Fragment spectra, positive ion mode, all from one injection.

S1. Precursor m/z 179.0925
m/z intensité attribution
137.0820 100 C6H9N4+ (C2H2O lost)
179.0912 13 precursor
95.0601 12 C5H7N2+ (C3H4N2O lost)
Identity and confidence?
The ion is C8H11N4O+. Estimated probability 1.00. Retention time: 31 s.

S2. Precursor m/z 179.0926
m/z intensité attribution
137.0819 100 C6H9N4+ (C2H2O lost)
95.0600 14 C5H7N2+ (C3H4N2O lost)
179.0910 11 precursor
Which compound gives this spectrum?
The ion is C8H11N4O+. Estimated probability 1.00. Retention time: 32 s.

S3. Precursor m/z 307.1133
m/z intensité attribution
160.0602 100 C6H10NO4+
174.0759 94 C7H12NO4+
132.0653 77 C5H10NO3+
146.0809 44 C6H12NO3+
114.0545 18 C5H8NO2+
102.0546 14 C4H8NO2+
128.0703 13 C6H10NO2+
88.0384 8 C3H6NO2+
86.0592 8 C4H8NO+
74.0594 4 C3H8NO+
Best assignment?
Ion C11H19N2O8+, likely [M+H]+ of C11H18N2O8; structure open. Class: Carboxylic acids and derivatives. Estimated probability 1.00. Retention time: 57 s.
Structure candidates for C11H18N2O8 [M+H]+, most likely first: CC(C(=O)O)N(CCN(CC(=O)O)CC(=O)O)CC(=O)O, p=0.14; COC(=O)CN(CCN(CC(=O)O)CC(=O)O)CC(=O)O (in silico), p=0.04; CC(CN(CC(=O)O)CC(=O)O)N(CC(=O)O)CC(=O)O, p=0.03; other, p=0.79

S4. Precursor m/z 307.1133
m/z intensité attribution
160.0602 100 C6H10NO4+
174.0759 94 C7H12NO4+
132.0654 79 C5H10NO3+
146.0809 44 C6H12NO3+
114.0546 18 C5H8NO2+
102.0544 17 C4H8NO2+
88.0390 12 C3H6NO2+
128.0702 11 C6H10NO2+
86.0597 8 C4H8NO+
164.9207 6
74.0599 4 C3H8NO+
What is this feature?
Ion C11H19N2O8+, likely [M+H]+ of C11H18N2O8; structure open. Class: Carboxylic acids and derivatives. Estimated probability 1.00. Retention time: 59 s.
Structure candidates for C11H18N2O8 [M+H]+, most likely first: CC(C(=O)O)N(CCN(CC(=O)O)CC(=O)O)CC(=O)O, p=0.14; COC(=O)CN(CCN(CC(=O)O)CC(=O)O)CC(=O)O (in silico), p=0.04; CC(CN(CC(=O)O)CC(=O)O)N(CC(=O)O)CC(=O)O, p=0.03; other, p=0.79

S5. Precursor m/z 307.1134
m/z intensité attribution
160.0602 100 C6H10NO4+
174.0758 96 C7H12NO4+
132.0652 77 C5H10NO3+
146.0809 45 C6H12NO3+
114.0546 19 C5H8NO2+
128.0704 13 C6H10NO2+
102.0546 13 C4H8NO2+
88.0390 10 C3H6NO2+
86.0597 10 C4H8NO+
Identity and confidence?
Ion C11H19N2O8+, likely [M+H]+ of C11H18N2O8; structure open. Class: Carboxylic acids and derivatives. Estimated probability 1.00. Retention time: 67 s.
Structure candidates for C11H18N2O8 [M+H]+, most likely first: CC(C(=O)O)N(CCN(CC(=O)O)CC(=O)O)CC(=O)O, p=0.14; COC(=O)CN(CCN(CC(=O)O)CC(=O)O)CC(=O)O (in silico), p=0.04; CC(CN(CC(=O)O)CC(=O)O)N(CC(=O)O)CC(=O)O, p=0.03; other, p=0.79

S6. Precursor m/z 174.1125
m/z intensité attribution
132.0655 100 C5H10NO3+ (C3H6 lost)
174.1128 86 precursor
117.0545 81 C5H9O3+ (C3H7N lost)
72.0442 23 C3H6NO+
114.0912 14 C6H12NO+ (C2H4O2 lost)
72.0806 10 C4H10N+
85.0283 9 C4H5O2+ (C4H11NO lost)
146.0599 8
89.0231 6 C3H5O3+ (C5H11N lost)
114.0547 4 C5H8NO2+ (C3H8O lost)
87.0438 4 C4H7O2+ (C4H9NO lost)
Best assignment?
Ion C8H16NO3+, likely [M+H]+ of C8H15NO3; structure open. Estimated probability 0.73. Retention time: 78 s.
Structure candidates for C8H15NO3 [M+H]+, most likely first: methyl 2-propan-2-yl-1,2-oxazolidine-5-carboxylate, COC(=O)C1CCN(C(C)C)O1, p=0.17; other, p=0.83

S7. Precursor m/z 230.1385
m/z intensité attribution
230.1378 100 precursor
130.0497 89 C5H8NO3+
148.0603 84 C5H10NO4+ (piece *NC(CCC(=O)O)C(=O)O)
102.0547 31 C4H8NO2+
84.0441 26 C4H6NO+
83.0852 21 C6H11+ (piece *C1CCCCC1)
184.1329 7 C10H18NO2+ (CH2O2 lost)
170.1175 5
What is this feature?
[M+H]+ of C11H19NO4; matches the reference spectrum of O=C(O)CCC(NC1CCCCC1)C(=O)O. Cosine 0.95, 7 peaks. Retention time: 79 s.

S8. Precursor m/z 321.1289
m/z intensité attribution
174.0759 100 C7H12NO4+
146.0810 50 C6H12NO3+
128.0703 14 C6H10NO2+
102.0547 14 C4H8NO2+
114.0549 9 C5H8NO2+
88.0389 7 C3H6NO2+
86.0597 6 C4H8NO+
160.0595 5 C6H10NO4+
132.0656 4 C5H10NO3+
188.0914 4 C8H14NO4+
Identity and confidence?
Ion C12H21N2O8+, likely [M+H]+ of C12H20N2O8; structure open. Class: Carboxylic acids and derivatives. Estimated probability 0.99. Retention time: 80 s.
Structure candidates for C12H20N2O8 [M+H]+, most likely first: COC(=O)CN(CCN(CC(=O)O)CC(=O)OC)CC(=O)O, p=0.15; CC(C(=O)O)N(CCN(CC(=O)O)C(C)C(=O)O)CC(=O)O, p=0.07; O=C(O)CCN(CCN(CCC(=O)O)CC(=O)O)CC(=O)O, p=0.04; other, p=0.74

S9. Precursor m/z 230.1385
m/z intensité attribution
230.1380 100 precursor
130.0496 85 C5H8NO3+
148.0602 85 C5H10NO4+ (piece *NC(CCC(=O)O)C(=O)O)
102.0546 33 C4H8NO2+
84.0441 25 C4H6NO+
83.0852 20 C6H11+ (piece *C1CCCCC1)
184.1329 8 C10H18NO2+ (CH2O2 lost)
170.1176 4
What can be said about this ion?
C11H19NO4, [M+H]+, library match (level 2). SMILES OC(=O)C(CCC(=O)O)NC1CCCCC1. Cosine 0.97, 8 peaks. Retention time: 81 s.

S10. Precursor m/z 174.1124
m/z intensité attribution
132.0654 100 C5H10NO3+ (C3H6 lost)
174.1124 87 precursor
117.0544 79 C5H9O3+ (C3H7N lost)
72.0442 23 C3H6NO+
114.0912 14 C6H12NO+ (C2H4O2 lost)
72.0805 10 C4H10N+
85.0281 9 C4H5O2+ (C4H11NO lost)
89.0230 5 C3H5O3+ (C5H11N lost)
99.0437 4 C5H7O2+ (C3H9NO lost)
Annotation?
Ion C8H16NO3+, likely [M+H]+ of C8H15NO3; structure open. Estimated probability 0.73. Retention time: 87 s.
Structure candidates for C8H15NO3 [M+H]+, most likely first: methyl 2-propan-2-yl-1,2-oxazolidine-5-carboxylate, COC(=O)C1CCN(C(C)C)O1, p=0.17; other, p=0.83

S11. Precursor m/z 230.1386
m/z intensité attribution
230.1384 100 precursor
148.0603 89 C5H10NO4+ (piece *NC(CCC(=O)O)C(=O)O)
130.0497 89 C5H8NO3+
102.0547 34 C4H8NO2+
84.0441 29 C4H6NO+
83.0853 21 C6H11+ (piece *C1CCCCC1)
184.1329 7 C10H18NO2+ (CH2O2 lost)
Annotation?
Level 2: C11H19NO4 | [M+H]+ | O=C(O)CCC(NC1CCCCC1)C(=O)O. Retention time: 88 s.

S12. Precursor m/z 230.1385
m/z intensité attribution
230.1384 100 precursor
130.0497 91 C5H8NO3+
148.0603 89 C5H10NO4+ (piece *NC(CCC(=O)O)C(=O)O)
102.0547 35 C4H8NO2+
84.0441 28 C4H6NO+
83.0853 23 C6H11+ (piece *C1CCCCC1)
184.1330 7 C10H18NO2+ (CH2O2 lost)
Annotation?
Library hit: O=C(O)CCC(NC1CCCCC1)C(=O)O; C11H19NO4; [M+H]+. Retention time: 89 s.

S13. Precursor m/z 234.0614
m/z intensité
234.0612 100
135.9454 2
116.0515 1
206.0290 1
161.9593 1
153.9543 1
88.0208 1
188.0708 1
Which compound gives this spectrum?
Not annotated. Retention time: 93 s.

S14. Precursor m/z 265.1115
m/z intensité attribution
265.1120 100 precursor
122.0710 51 C6H8N3+
123.0789 43 C6H9N3+•
237.1163 28 C11H17N4S+ (CO lost)
220.0899 26 C11H14N3S+ (CH3NO lost)
247.1074 12
219.1116 5
81.0440 5 C4H5N2+
191.1282 4 C10H15N4+ (C2H2OS lost)
115.0443 4
167.0917 4 C7H11N4O+ (C5H6S lost)
174.1013 4 C10H12N3+ (C2H5NOS lost)
179.0628 3 C9H11N2S+ (C3H6N2O lost)
116.0520 3 C5H10NS+
229.0973 2
What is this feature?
The ion is C12H17N4OS+. Estimated probability 0.93. Retention time: 93 s.

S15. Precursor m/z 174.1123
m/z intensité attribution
132.0652 100 C5H10NO3+ (C3H6 lost)
174.1121 88 precursor
117.0542 75 C5H9O3+ (C3H7N lost)
72.0440 21 C3H6NO+
114.0910 12 C6H12NO+ (C2H4O2 lost)
85.0280 9 C4H5O2+ (C4H11NO lost)
72.0804 8 C4H10N+
89.0229 5 C3H5O3+ (C5H11N lost)
Identity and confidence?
Ion C8H16NO3+, likely [M+H]+ of C8H15NO3; structure open. Estimated probability 0.73. Retention time: 95 s.
Structure candidates for C8H15NO3 [M+H]+, most likely first: methyl 2-propan-2-yl-1,2-oxazolidine-5-carboxylate, COC(=O)C1CCN(C(C)C)O1, p=0.17; other, p=0.83

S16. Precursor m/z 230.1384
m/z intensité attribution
230.1381 100 precursor
130.0495 98 C5H8NO3+
148.0601 90 C5H10NO4+ (piece *NC(CCC(=O)O)C(=O)O)
102.0545 36 C4H8NO2+
84.0440 29 C4H6NO+
83.0852 24 C6H11+ (piece *C1CCCCC1)
184.1328 7 C10H18NO2+ (CH2O2 lost)
Annotation?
C11H19NO4, [M+H]+, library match (level 2). SMILES O=C(O)CCC(NC1CCCCC1)C(=O)O. Retention time: 97 s.

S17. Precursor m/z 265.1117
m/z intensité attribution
265.1118 100 precursor
122.0710 50 C6H8N3+
123.0789 43 C6H9N3+•
237.1166 31 C11H17N4S+ (CO lost)
220.0901 23 C11H14N3S+ (CH3NO lost)
247.1074 10
219.1108 5
191.1284 5 C10H15N4+ (C2H2OS lost)
115.0443 5
81.0442 4 C4H5N2+
116.0524 4 C5H10NS+
247.1432 3
133.0754 3 C8H9N2+
167.0917 3 C7H11N4O+ (C5H6S lost)
233.0908 2
137.0818 2 C6H9N4+
126.0362 2 C6H8NS+
Best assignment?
The ion is C12H17N4OS+. Estimated probability 0.93. Retention time: 97 s.

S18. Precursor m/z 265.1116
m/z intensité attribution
265.1115 100 precursor
122.0710 51 C6H8N3+
123.0788 47 C6H9N3+•
237.1164 31 C11H17N4S+ (CO lost)
220.0899 26 C11H14N3S+ (CH3NO lost)
191.1286 6 C10H15N4+ (C2H2OS lost)
115.0445 4
247.1078 4
179.0631 4 C9H11N2S+ (C3H6N2O lost)
116.0522 3 C5H10NS+
81.0444 2 C4H5N2+
137.0814 2 C6H9N4+
126.0364 2 C6H8NS+
What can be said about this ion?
The ion is C12H17N4OS+. Estimated probability 0.93. Retention time: 106 s.

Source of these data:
Source given for the study: environmental samples
MS platform: Q Exactive
Preparation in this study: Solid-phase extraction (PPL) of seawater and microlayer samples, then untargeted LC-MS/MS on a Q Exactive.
Run details: extract: solid-phase extraction (PPL); material: sea surface microlayer; setting: seaspray mesocosm
Project: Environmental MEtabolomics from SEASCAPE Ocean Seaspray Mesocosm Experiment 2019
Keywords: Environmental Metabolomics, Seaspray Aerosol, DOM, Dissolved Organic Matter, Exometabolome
